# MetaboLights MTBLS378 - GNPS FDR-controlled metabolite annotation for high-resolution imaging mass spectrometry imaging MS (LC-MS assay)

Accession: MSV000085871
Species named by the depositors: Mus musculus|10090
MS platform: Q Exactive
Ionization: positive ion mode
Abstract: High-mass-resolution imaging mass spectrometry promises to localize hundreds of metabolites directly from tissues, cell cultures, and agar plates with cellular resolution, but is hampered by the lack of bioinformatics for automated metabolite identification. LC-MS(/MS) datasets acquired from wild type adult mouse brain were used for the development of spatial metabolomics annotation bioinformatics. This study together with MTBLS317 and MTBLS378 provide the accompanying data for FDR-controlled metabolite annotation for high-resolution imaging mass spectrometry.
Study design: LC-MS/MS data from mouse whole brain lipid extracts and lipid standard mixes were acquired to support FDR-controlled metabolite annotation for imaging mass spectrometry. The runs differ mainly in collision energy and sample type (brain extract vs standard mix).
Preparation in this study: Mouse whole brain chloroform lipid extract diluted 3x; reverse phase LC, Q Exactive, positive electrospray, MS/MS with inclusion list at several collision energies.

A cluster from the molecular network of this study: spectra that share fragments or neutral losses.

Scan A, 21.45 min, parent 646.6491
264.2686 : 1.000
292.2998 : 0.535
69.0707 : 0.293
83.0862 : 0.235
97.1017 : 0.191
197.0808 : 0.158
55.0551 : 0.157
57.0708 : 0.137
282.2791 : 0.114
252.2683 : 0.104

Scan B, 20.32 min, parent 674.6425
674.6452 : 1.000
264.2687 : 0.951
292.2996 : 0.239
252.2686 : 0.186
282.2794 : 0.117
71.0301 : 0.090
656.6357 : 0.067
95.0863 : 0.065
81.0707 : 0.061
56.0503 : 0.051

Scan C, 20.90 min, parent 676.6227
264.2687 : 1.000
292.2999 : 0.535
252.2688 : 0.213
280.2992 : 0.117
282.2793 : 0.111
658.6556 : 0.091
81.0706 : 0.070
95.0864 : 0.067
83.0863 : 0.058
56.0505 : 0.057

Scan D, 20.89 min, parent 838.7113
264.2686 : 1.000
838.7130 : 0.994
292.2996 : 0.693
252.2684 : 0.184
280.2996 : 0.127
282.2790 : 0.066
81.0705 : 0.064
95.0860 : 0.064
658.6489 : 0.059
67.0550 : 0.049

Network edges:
C - B: 1.9802 (+O -CH2)
D - B: 164.0688 (+C6H12O5)
D - A: 192.0622 (+C7H12O6)

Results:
B: Level 3: Cer 18:1;O2/26:2 | C44H83NO3 | [M+H]+.
C: Composition C43H82NO4+; not identified further. Another ion of the same compound would help confirm this.
D: Peaks explained: 264.2686 C18H34N+, 95.0860 C7H11+, 81.0705 C6H9+, 67.0550 C5H7+. HexCer 44:2;O2, C50H95NO8, [M+H]+; hexosylceramide by its class-specific fragments.
A: Composition C43H84NO2+; not identified further. Likely class: Sphingolipids.
